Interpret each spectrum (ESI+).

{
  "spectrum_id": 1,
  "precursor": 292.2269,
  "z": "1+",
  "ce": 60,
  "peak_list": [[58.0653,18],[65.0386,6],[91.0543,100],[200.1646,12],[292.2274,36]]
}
C18H30NO2+; most likely C18H30NO2 as [M]+. No structure assigned. Estimated probability 0.92. It comes off at 5.7 min.
Peaks:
  292.2274 C18H30NO2+ precursor
  200.1646 C11H22NO2+
  91.0543 C7H7+
  65.0386 C5H5+
  58.0653 C3H8N+
Structure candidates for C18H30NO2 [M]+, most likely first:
  C[N+](C)(CCCCCCCCC(=O)O)Cc1ccccc1 (in silico) 13%
  other 87%

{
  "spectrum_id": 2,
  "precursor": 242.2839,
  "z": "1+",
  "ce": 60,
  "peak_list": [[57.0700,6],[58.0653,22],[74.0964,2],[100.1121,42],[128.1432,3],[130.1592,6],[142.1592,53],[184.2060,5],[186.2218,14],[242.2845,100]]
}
C16H36N, seen as [M]+. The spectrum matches Tetrabutylammonium, CCCC[N+](CCCC)(CCCC)CCCC (MSI level 2). It comes off at 6.0 min.
Peaks:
  242.2845 C16H36N+ precursor
  186.2218 C12H28N+
  184.2060 C12H26N+
  142.1592 C9H20N+
  130.1592 C8H20N+
  128.1432 C8H18N+
  100.1121 C6H14N+
  74.0964 C4H12N+
  58.0653 C3H8N+

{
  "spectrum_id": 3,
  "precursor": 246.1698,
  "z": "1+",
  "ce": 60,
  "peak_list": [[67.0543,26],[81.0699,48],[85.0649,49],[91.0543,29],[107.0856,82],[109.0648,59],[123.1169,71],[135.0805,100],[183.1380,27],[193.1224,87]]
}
Composition C12H24NO4+; not identified further. Estimated probability 1.00. It comes off at 5.5 min.
Peaks:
  193.1224 C12H17O2+
  183.1380 C11H19O2+
  135.0805 C9H11O+
  123.1169 C9H15+
  109.0648 C7H9O+
  107.0856 C8H11+
  91.0543 C7H7+
  85.0649 C5H9O+
  81.0699 C6H9+
  67.0543 C5H7+

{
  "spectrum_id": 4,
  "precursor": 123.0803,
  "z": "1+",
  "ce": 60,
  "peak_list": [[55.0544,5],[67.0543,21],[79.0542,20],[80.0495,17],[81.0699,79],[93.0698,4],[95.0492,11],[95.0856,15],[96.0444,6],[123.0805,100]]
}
C8H11O+; most likely C8H10O as [M+H]+. No structure assigned. Estimated probability 0.96. It comes off at 5.5 min.
Peaks:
  123.0805 C8H11O+ precursor
  95.0856 C7H11+
  95.0492 C6H7O+
  93.0698 C7H9+
  81.0699 C6H9+
  79.0542 C6H7+
  67.0543 C5H7+
  55.0544 C4H7+
Structure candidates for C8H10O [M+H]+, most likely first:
  4-Ethylphenol, CCc1ccc(O)cc1 7%
  1-Phenylethanol, CC(O)c1ccccc1 7%
  2-Ethylphenol, CCc1ccccc1O 4%
  2-Methylbenzyl alcohol, Cc1ccccc1CO 3%
  other 79%

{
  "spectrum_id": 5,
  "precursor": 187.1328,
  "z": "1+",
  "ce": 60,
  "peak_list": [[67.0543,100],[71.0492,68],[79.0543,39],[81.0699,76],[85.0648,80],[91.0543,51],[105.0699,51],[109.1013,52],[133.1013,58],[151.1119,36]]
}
C10H19O3+; most likely C10H18O3 as [M+H]+. No structure assigned. Estimated probability 0.82. It comes off at 5.1 min.
Peaks:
  151.1119 C10H15O+
  133.1013 C10H13+
  109.1013 C8H13+
  105.0699 C8H9+
  91.0543 C7H7+
  85.0648 C5H9O+
  81.0699 C6H9+
  79.0543 C6H7+
  71.0492 C4H7O+
  67.0543 C5H7+

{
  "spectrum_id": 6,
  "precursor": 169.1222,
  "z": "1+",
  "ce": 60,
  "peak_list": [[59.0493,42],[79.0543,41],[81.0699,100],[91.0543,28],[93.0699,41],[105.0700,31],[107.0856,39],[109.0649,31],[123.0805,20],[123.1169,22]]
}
Composition C10H17O2+; not identified further. Estimated probability 1.00. It comes off at 5.6 min.
Peaks:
  123.1169 C9H15+
  123.0805 C8H11O+
  109.0649 C7H9O+
  107.0856 C8H11+
  105.0700 C8H9+
  93.0699 C7H9+
  91.0543 C7H7+
  81.0699 C6H9+
  79.0543 C6H7+
  59.0493 C3H7O+

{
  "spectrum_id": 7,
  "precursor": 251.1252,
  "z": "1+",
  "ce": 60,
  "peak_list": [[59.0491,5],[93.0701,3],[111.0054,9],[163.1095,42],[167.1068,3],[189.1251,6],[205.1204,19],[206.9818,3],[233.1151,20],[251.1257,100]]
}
C12H20NaO4+; most likely C12H20O4 as [M+Na]+. No structure assigned. Estimated probability 0.91. It comes off at 5.4 min.
Peaks:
  251.1257 C12H20NaO4+ precursor
  233.1151 C12H18NaO3+
  205.1204 C11H18NaO2+
  189.1251 C11H18NaO+
  167.1068 C10H15O2+
  163.1095 C9H16NaO+
  111.0054 C3H4NaO3+
  93.0701 C7H9+
  59.0491 C3H7O+

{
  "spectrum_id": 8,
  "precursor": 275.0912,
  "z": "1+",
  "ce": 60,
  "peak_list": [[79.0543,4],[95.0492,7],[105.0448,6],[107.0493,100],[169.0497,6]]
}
C15H14O5, seen as [M+H]+. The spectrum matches phloretin, O=C(CCc1ccc(O)cc1)c1c(O)cc(O)cc1O (MSI level 2). It comes off at 5.9 min.
Peaks:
  169.0497 C8H9O4+
  107.0493 C7H7O+ hydroxybenzyl
  79.0543 C6H7+

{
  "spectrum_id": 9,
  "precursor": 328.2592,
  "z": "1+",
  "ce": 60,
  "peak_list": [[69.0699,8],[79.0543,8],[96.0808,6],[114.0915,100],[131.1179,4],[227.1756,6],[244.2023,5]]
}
C17H34N3O3+; most likely C17H33N3O3 as [M+H]+. No structure assigned. Estimated probability 0.92. It comes off at 5.7 min.
Peaks:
  244.2023 C12H26N3O2+
  227.1756 C12H23N2O2+
  131.1179 C6H15N2O+
  114.0915 C6H12NO+
  96.0808 C6H10N+
  79.0543 C6H7+
  69.0699 C5H9+
Structure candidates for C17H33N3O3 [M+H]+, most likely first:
  CCCCC(=O)NCCCCCC(=O)NCCCCCC(N)=O (in silico) 15%
  other 85%

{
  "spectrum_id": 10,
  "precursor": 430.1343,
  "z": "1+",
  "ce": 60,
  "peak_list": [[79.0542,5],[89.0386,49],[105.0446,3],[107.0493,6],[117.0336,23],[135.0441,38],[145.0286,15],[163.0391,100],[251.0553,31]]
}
C18H24NO11+; most likely C18H20O11 as [M+NH4]+. No structure assigned. Estimated probability 0.99. It comes off at 5.3 min.
Peaks:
  251.0553 C12H11O6+
  163.0391 C9H7O3+
  145.0286 C9H5O2+
  135.0441 C8H7O2+
  117.0336 C8H5O+
  107.0493 C7H7O+
  89.0386 C7H5+
  79.0542 C6H7+

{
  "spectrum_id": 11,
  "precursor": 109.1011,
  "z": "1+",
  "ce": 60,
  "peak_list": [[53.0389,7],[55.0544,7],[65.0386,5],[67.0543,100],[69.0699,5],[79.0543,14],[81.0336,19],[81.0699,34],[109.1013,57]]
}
Composition C8H13+; not identified further. Estimated probability 1.00. It comes off at 5.3 min.
Peaks:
  109.1013 C8H13+ precursor
  81.0699 C6H9+
  79.0543 C6H7+
  69.0699 C5H9+
  67.0543 C5H7+
  65.0386 C5H5+
  55.0544 C4H7+
  53.0389 C4H5+

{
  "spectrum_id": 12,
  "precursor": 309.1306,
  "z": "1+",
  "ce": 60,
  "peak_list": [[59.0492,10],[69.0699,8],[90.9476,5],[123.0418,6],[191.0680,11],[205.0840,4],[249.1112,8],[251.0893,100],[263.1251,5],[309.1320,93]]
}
C14H22NaO6+; most likely C14H22O6 as [M+Na]+. No structure assigned. Estimated probability 0.97. It comes off at 5.2 min.
Peaks:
  309.1320 C14H22NaO6+ precursor
  263.1251 C13H20NaO4+
  251.0893 C11H16NaO5+
  205.0840 C10H14NaO3+
  191.0680 C9H12NaO3+
  123.0418 C5H8NaO2+
  69.0699 C5H9+
  59.0492 C3H7O+

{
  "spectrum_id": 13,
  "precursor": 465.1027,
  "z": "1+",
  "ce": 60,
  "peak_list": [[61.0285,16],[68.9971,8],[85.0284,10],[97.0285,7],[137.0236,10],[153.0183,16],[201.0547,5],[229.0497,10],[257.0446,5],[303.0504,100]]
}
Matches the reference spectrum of Hyperoside. Formula C21H20O12, ion [M+H]+, structure OC1C(O)C(CO)OC(Oc2c(-c3ccc(O)c(O)c3)oc3cc(O)cc(O)c3c2=O)C1O. Stereochemistry is not determined. It comes off at 5.5 min.
Peaks:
  303.0504 C15H11O7+
  257.0446 C14H9O5+
  229.0497 C13H9O4+
  201.0547 C12H9O3+
  153.0183 C7H5O4+
  137.0236 C7H5O3+
  97.0285 C5H5O2+
  85.0284 C4H5O2+
  68.9971 C3HO2+
  61.0285 C2H5O2+

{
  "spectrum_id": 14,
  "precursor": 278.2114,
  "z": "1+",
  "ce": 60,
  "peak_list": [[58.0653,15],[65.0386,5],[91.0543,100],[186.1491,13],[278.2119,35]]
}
C17H28NO2+; most likely C17H28NO2 as [M]+. No structure assigned. Estimated probability 0.91. It comes off at 5.1 min.
Peaks:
  278.2119 C17H28NO2+ precursor
  186.1491 C10H20NO2+
  91.0543 C7H7+
  65.0386 C5H5+
  58.0653 C3H8N+
Structure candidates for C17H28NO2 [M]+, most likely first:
  C[N+](C)(CCCCCCCC(=O)O)Cc1ccccc1 (in silico) 24%
  other 76%

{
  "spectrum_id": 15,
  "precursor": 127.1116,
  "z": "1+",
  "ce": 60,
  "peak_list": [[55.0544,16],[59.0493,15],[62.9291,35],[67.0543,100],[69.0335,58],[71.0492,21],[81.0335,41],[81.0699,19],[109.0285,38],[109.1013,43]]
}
Composition C8H15O+; not identified further. Estimated probability 1.00. It comes off at 5.7 min.
Peaks:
  109.1013 C8H13+
  81.0699 C6H9+
  71.0492 C4H7O+
  69.0335 C4H5O+
  67.0543 C5H7+
  59.0493 C3H7O+
  55.0544 C4H7+

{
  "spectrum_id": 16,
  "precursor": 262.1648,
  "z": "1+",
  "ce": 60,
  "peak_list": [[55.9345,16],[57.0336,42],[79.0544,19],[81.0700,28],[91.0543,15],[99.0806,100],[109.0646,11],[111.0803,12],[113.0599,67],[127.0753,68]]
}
Composition C12H24NO5+; not identified further. Estimated probability 1.00. It comes off at 5.3 min.
Peaks:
  127.0753 C7H11O2+
  113.0599 C6H9O2+
  111.0803 C7H11O+
  109.0646 C7H9O+
  99.0806 C6H11O+
  91.0543 C7H7+
  81.0700 C6H9+
  79.0544 C6H7+
  57.0336 C3H5O+

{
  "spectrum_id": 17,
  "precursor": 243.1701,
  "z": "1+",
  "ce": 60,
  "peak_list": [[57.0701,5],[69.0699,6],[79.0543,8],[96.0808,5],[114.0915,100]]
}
C12H23N2O3+; most likely C12H22N2O3 as [M+H]+. No structure assigned. Estimated probability 0.87. It comes off at 5.7 min.
Peaks:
  114.0915 C6H12NO+
  96.0808 C6H10N+
  79.0543 C6H7+
  69.0699 C5H9+
  57.0701 C4H9+

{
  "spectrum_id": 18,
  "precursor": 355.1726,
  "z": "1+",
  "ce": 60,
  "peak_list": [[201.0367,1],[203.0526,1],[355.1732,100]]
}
C16H28NaO7+; most likely C16H28O7 as [M+Na]+. No structure assigned. Estimated probability 0.96. It comes off at 5.6 min.
Peaks:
  355.1732 C16H28NaO7+ precursor
  203.0526 C6H12NaO6+
  201.0367 C6H10NaO6+

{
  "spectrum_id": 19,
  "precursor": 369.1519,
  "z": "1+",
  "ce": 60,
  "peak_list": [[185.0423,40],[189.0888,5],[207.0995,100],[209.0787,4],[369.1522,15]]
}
C16H26NaO8+; most likely C16H26O8 as [M+Na]+. No structure assigned. Estimated probability 1.00. It comes off at 5.2 min.
Peaks:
  369.1522 C16H26NaO8+ precursor
  207.0995 C10H16NaO3+
  189.0888 C10H14NaO2+
  185.0423 C6H10NaO5+

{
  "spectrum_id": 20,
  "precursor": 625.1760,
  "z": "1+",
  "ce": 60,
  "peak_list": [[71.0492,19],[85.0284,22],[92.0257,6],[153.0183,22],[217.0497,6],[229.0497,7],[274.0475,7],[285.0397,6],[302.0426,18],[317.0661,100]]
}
Composition C28H33O16+; not identified further. Estimated probability 1.00. It comes off at 6.1 min.
Peaks:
  317.0661 C16H13O7+
  302.0426 C15H10O7+•
  285.0397 C15H9O6+
  229.0497 C13H9O4+
  217.0497 C12H9O4+
  153.0183 C7H5O4+
  85.0284 C4H5O2+
  71.0492 C4H7O+

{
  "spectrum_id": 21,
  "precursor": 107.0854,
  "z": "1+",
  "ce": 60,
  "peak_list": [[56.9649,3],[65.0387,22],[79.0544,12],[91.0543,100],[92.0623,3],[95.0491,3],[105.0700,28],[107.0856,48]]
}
Composition C8H11+; not identified further. Estimated probability 1.00. It comes off at 6.0 min.
Peaks:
  107.0856 C8H11+ precursor
  91.0543 C7H7+
  79.0544 C6H7+
  65.0387 C5H5+

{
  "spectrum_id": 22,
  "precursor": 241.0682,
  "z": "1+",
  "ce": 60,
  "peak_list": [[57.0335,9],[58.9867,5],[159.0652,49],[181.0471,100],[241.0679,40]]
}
triacetin, CC(=O)OCC(COC(C)=O)OC(C)=O; C9H14O6, [M+Na]+. No standard was run. Estimated probability 0.93. It comes off at 5.1 min.
Peaks:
  241.0679 C9H14NaO6+ precursor
  181.0471 C7H10NaO4+
  159.0652 C7H11O4+
  57.0335 C3H5O+
Structure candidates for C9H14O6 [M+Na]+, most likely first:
  triacetin, CC(=O)OCC(COC(C)=O)OC(C)=O 93%
  other 7%

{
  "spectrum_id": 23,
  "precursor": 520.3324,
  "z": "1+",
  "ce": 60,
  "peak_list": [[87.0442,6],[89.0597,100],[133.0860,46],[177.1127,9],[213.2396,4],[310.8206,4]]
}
undecaethylene glycol, OCCOCCOCCOCCOCCOCCOCCOCCOCCOCCOCCO; C22H46O12, [M+NH4]+. No standard was run. Likely class: Organooxygen compounds. Estimated probability 0.95. It comes off at 5.4 min.
Peaks:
  177.1127 C8H17O4+
  133.0860 C6H13O3+
  89.0597 C4H9O2+
  87.0442 C4H7O2+
Structure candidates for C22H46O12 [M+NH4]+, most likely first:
  undecaethylene glycol, OCCOCCOCCOCCOCCOCCOCCOCCOCCOCCOCCO 95%
  other 5%

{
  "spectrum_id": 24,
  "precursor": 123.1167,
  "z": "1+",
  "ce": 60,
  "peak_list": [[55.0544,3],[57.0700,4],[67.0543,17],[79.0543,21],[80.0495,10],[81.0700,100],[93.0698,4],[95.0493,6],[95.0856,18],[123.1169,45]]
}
Composition C9H15+; not identified further. Estimated probability 1.00. It comes off at 5.9 min.
Peaks:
  123.1169 C9H15+ precursor
  95.0856 C7H11+
  81.0700 C6H9+
  79.0543 C6H7+
  67.0543 C5H7+
  57.0700 C4H9+

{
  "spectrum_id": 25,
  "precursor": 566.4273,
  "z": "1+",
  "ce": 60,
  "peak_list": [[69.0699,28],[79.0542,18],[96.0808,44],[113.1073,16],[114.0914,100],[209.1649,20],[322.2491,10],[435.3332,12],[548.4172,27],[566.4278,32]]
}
Ion formula probably C30H56N5O5+. Likely class: Lactams. Estimated probability 0.59. It comes off at 5.9 min.
Peaks:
  566.4278 C30H56N5O5+ precursor
  548.4172 C30H54N5O4+
  435.3332 C24H43N4O3+
  322.2491 C18H32N3O2+
  209.1649 C12H21N2O+
  114.0914 C6H12NO+
  113.1073 C6H13N2+
  96.0808 C6H10N+
  79.0542 C6H7+
  69.0699 C5H9+

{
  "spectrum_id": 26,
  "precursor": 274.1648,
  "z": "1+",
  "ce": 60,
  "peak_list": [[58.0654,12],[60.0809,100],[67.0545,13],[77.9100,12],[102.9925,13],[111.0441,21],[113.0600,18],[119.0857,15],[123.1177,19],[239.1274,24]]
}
Ion formula probably C13H24NO5+. Estimated probability 0.71. It comes off at 4.9 min.
Peaks:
  239.1274 C13H19O4+
  123.1177 C9H15+
  119.0857 C9H11+
  113.0600 C6H9O2+
  111.0441 C6H7O2+
  67.0545 C5H7+
  60.0809 C3H10N+
  58.0654 C3H8N+

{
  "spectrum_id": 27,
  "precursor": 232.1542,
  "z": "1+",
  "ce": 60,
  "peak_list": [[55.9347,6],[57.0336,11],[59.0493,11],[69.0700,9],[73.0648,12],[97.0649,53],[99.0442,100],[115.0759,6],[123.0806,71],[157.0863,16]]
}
Composition C11H22NO4+; not identified further. Estimated probability 1.00. It comes off at 5.4 min.
Peaks:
  157.0863 C8H13O3+
  123.0806 C8H11O+
  115.0759 C6H11O2+
  99.0442 C5H7O2+
  97.0649 C6H9O+
  73.0648 C4H9O+
  69.0700 C5H9+
  59.0493 C3H7O+
  57.0336 C3H5O+

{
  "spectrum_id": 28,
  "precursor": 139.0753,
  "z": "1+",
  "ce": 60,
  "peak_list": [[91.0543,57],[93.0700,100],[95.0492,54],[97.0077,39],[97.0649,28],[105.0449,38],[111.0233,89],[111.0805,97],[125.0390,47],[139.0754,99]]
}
Composition C8H11O2+; not identified further. Estimated probability 0.98. It comes off at 4.9 min.
Peaks:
  139.0754 C8H11O2+ precursor
  111.0805 C7H11O+
  97.0649 C6H9O+
  95.0492 C6H7O+
  93.0700 C7H9+
  91.0543 C7H7+

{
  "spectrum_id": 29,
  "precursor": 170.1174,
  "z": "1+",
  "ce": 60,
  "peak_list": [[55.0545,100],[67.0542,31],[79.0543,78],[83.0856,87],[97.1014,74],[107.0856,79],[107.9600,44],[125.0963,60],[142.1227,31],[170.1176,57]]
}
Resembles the [M+H-H2O]+ spectrum of Azelaic acid (O=C(O)CCCCCCCC(=O)O, m/z 171.1016); the precursor differs by +HN -O. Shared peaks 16, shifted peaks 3. That gives C9H16NO2+. The formula is firmer than the structure. It comes off at 5.0 min.
Peaks:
  170.1176 C9H16NO2+ precursor
  125.0963 C8H13O+
  107.0856 C8H11+
  97.1014 C7H13+
  83.0856 C6H11+
  79.0543 C6H7+
  67.0542 C5H7+
  55.0545 C4H7+

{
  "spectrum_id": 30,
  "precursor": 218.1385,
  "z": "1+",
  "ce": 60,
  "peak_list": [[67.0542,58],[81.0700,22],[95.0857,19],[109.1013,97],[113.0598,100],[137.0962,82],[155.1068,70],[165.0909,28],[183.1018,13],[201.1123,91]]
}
Composition C10H20NO4+; not identified further. Estimated probability 1.00. It comes off at 5.2 min.
Peaks:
  201.1123 C10H17O4+
  183.1018 C10H15O3+
  165.0909 C10H13O2+
  155.1068 C9H15O2+
  137.0962 C9H13O+
  113.0598 C6H9O2+
  109.1013 C8H13+
  95.0857 C7H11+
  81.0700 C6H9+
  67.0542 C5H7+

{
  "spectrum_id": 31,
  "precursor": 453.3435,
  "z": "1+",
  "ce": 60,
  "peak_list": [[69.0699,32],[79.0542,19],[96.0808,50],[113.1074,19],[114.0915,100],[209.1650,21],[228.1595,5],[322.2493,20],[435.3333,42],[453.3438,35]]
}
Composition C24H45N4O4+; not identified further. Estimated probability 0.99. It comes off at 5.4 min.
Peaks:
  453.3438 C24H45N4O4+ precursor
  435.3333 C24H43N4O3+
  322.2493 C18H32N3O2+
  228.1595 C12H22NO3+
  209.1650 C12H21N2O+
  114.0915 C6H12NO+
  113.1074 C6H13N2+
  96.0808 C6H10N+
  79.0542 C6H7+
  69.0699 C5H9+

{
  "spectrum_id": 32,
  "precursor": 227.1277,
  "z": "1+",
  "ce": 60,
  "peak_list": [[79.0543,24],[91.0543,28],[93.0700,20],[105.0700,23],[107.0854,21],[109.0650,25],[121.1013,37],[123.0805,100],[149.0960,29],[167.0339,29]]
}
C12H19O4+; most likely C12H18O4 as [M+H]+. No structure assigned. Estimated probability 0.81. It comes off at 5.2 min.
Peaks:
  149.0960 C10H13O+
  123.0805 C8H11O+
  121.1013 C9H13+
  109.0650 C7H9O+
  107.0854 C8H11+
  105.0700 C8H9+
  93.0700 C7H9+
  91.0543 C7H7+
  79.0543 C6H7+

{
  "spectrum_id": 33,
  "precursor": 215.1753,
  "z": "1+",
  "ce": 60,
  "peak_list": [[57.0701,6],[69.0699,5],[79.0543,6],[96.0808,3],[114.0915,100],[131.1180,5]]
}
C11H23N2O2+; most likely C11H22N2O2 as [M+H]+. No structure assigned. Estimated probability 0.99. It comes off at 4.9 min.
Peaks:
  131.1180 C6H15N2O+
  114.0915 C6H12NO+
  79.0543 C6H7+
  69.0699 C5H9+
  57.0701 C4H9+
Structure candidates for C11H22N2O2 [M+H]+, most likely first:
  6-(pentanoylamino)hexanamide, CCCCC(=O)NCCCCCC(N)=O 43%
  other 57%

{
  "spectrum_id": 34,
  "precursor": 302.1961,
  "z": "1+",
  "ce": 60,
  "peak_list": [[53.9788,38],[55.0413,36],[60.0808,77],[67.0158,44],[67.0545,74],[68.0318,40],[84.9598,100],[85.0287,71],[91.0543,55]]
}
Level 3: CAR 8:1;O | C15H27NO5 | [M+H]+. It comes off at 5.0 min.
Peaks:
  91.0543 C7H7+
  85.0287 C4H5O2+
  67.0545 C5H7+
  60.0808 C3H10N+

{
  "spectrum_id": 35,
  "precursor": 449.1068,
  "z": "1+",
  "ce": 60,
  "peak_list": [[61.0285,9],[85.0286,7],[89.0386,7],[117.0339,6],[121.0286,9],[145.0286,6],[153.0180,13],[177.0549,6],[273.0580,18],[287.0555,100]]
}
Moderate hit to Kaempferol-3-O-glucoside, OCC1OC(Oc2c(-c3ccc(O)cc3)oc3cc(O)cc(O)c3c2=O)C(O)C(O)C1O; C21H20O11 as [M+H]+. The formula is firmer than the structure. It comes off at 5.9 min.
Peaks:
  287.0555 C15H11O6+
  153.0180 C7H5O4+
  121.0286 C7H5O2+
  85.0286 C4H5O2+
  61.0285 C2H5O2+

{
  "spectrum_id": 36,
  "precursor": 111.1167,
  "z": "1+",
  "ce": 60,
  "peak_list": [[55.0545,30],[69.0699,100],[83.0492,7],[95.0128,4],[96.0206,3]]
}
Composition C8H15+; not identified further. Estimated probability 1.00. It comes off at 6.1 min.
Peaks:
  69.0699 C5H9+
  55.0545 C4H7+

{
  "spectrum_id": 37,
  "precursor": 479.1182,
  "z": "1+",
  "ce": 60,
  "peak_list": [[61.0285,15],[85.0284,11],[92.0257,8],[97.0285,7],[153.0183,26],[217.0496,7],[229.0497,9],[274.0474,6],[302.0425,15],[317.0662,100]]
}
Isorhamnetin-3-O-glucoside, C22H22O12, [M+H]+, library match (level 2). SMILES COc1cc(-c2oc3cc(O)cc(O)c3c(=O)c2OC2OC(CO)C(O)C(O)C2O)ccc1O Isomers are not excluded. It comes off at 6.0 min.
Peaks:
  317.0662 C16H13O7+
  302.0425 C15H10O7+•
  229.0497 C13H9O4+
  217.0496 C12H9O4+
  153.0183 C7H5O4+
  97.0285 C5H5O2+
  85.0284 C4H5O2+
  61.0285 C2H5O2+

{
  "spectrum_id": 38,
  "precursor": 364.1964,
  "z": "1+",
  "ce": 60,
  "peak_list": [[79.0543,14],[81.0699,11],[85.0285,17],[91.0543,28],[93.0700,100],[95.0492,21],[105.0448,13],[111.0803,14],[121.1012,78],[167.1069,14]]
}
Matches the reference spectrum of [(2S,3R,4S,5S,6R)-3,4,5-trihydroxy-6-(hydroxymethyl)oxan-2-yl] (2E,6E)-8-hydroxy-2,6-dimethylocta-2,6-dienoate. Formula C16H26O8, ion [M+NH4]+, structure C(CCC(C)=CCO)=C(C)C(=O)OC1OC(CO)C(O)C(O)C1O. Isomers are not excluded. It comes off at 5.2 min.
Peaks:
  121.1012 C9H13+
  111.0803 C7H11O+
  95.0492 C6H7O+
  93.0700 C7H9+
  91.0543 C7H7+
  85.0285 C4H5O2+
  81.0699 C6H9+
  79.0543 C6H7+

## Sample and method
Species: Cormus domestica
Acquired on: Thermo Q Exactive Orbitrap
Material: fruit
Extract: ethanol:water 4:1
Method: positive mode, data-dependent top5 MS2
Time: T3 (ripening stage 3)
Sample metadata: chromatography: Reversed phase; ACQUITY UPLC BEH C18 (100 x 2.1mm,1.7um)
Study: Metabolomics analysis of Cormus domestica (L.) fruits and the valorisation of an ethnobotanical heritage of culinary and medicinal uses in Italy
